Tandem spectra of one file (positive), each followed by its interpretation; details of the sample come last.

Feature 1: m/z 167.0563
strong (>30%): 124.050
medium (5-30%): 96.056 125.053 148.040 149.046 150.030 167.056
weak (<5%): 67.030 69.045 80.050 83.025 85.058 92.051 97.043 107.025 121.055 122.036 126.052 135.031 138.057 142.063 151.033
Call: C6H7N4O2+; most likely C6H6N4O2 as [M+H]+. No structure assigned. It comes off at 0.4 min.
Candidates for C6H6N4O2 [M+H]+, with the chance of each: 7-methylxanthine, Cn1cnc2nc(O)nc(O)c21: 12%; Cn1c(O)nc(O)c2ncnc1-2 (in silico): 5%; other: 83%

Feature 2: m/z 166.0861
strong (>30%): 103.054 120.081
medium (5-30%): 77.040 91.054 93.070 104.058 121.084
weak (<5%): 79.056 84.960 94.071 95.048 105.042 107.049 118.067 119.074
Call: Putatively Phenylalanine (C9H11NO2, [M+H]+): NC(Cc1ccccc1)C(=O)O. Class: Organic acids and derivatives > Carboxylic acids and derivatives. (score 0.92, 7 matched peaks). It comes off at 0.5 min.

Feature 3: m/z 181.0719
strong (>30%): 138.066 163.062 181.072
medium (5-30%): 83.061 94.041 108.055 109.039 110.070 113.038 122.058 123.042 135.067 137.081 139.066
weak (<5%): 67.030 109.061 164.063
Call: Neutral formula C7H8N4O2 ([M+H]+); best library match Theobromine, SMILES O=c1[nH]c(=O)n(C)c2ncn(C)c12. Class: Organoheterocyclic compounds > Imidazopyrimidines. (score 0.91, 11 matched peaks). It comes off at 0.7 min.

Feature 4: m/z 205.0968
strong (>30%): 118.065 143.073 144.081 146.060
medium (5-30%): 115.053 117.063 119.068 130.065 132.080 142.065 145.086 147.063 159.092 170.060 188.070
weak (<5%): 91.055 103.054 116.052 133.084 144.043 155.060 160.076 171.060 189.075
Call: Tryptophan, C11H12N2O2, [M+H]+, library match (level 2). SMILES NC(Cc1c[nH]c2ccccc12)C(=O)O Regioisomers cannot be ruled out by MS2. Belongs to Organoheterocyclic compounds > Indoles and derivatives. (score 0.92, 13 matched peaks). It comes off at 1.0 min.

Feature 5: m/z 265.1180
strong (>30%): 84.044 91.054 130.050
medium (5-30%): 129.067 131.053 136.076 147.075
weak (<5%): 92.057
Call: Level 2: Phenylacetylglutamine | C13H16N2O4 | [M+H]+ | NC(=O)CCC(NC(=O)Cc1ccccc1)C(=O)O Regioisomers cannot be ruled out by MS2. Class: Organic acids and derivatives / Carboxylic acids and derivatives. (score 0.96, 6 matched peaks). It comes off at 2.0 min.

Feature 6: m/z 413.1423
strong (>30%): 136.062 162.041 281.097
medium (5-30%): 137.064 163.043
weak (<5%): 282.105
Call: N6-Threonylcarbamoyladenosine, C15H20N6O8, [M+H]+, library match (level 2). SMILES CC(O)C(NC(=O)Nc1ncnc2c1ncn2C1OC(CO)C(O)C1O)C(=O)O. Class: Nucleosides, nucleotides, and analogues / Purine nucleosides. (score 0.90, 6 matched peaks). It comes off at 2.3 min.

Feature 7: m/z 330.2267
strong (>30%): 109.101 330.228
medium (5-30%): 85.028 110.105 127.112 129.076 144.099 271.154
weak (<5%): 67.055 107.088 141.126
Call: Ion formula C17H32NO5+; adduct and structure open. It comes off at 3.9 min.

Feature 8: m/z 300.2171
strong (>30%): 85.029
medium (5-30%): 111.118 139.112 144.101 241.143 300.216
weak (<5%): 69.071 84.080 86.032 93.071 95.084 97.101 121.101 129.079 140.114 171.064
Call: Fragments are those of a acylcarnitine. Mass fits CAR 9:1, C16H29NO4, as [M+H]+. The chain is known only by its carbons and double bonds. It comes off at 4.0 min.

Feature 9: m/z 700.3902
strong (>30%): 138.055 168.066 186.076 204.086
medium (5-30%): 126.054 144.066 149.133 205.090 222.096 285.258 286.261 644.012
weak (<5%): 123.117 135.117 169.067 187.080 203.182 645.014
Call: C35H58NO13+; most likely C35H57NO13 as [M+H]+. No structure assigned. Likely class: Steroids and steroid derivatives. It comes off at 4.4 min.

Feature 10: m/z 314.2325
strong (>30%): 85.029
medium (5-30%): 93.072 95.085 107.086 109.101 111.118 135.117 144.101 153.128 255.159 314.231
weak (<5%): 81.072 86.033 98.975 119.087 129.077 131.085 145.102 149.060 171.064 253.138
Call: Fragments are those of a acylcarnitine. Mass fits CAR 10:1, C17H31NO4, as [M+H]+. It comes off at 4.4 min.

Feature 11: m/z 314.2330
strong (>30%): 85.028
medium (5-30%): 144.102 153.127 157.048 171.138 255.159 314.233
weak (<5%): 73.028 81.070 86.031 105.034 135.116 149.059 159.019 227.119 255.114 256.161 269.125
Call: [M+H]+ of CAR 10:1, C17H31NO4 (rule-based lipid annotation). It comes off at 4.6 min.

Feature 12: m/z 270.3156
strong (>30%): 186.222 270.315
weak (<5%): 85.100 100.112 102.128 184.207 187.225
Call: Ion formula C18H40N+; adduct and structure open. Likely class: Organonitrogen compounds. It comes off at 6.2 min.

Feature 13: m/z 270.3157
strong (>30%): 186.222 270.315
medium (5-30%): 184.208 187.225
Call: Ion formula C18H40N+; adduct and structure open. Likely class: Organonitrogen compounds. It comes off at 12.1 min.

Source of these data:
Sample origin: Homo sapiens
Instrument: maXis
This injection: treatment: after probiotic supplement; clinical group: pregnant; method: C18 RP-UHPLC, positive, Bruker maXis Impact; material: urine
Study: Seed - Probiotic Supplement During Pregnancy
Keywords: vaginal swabs, rectal swabs, urine, probiotic, pregnant
Accession: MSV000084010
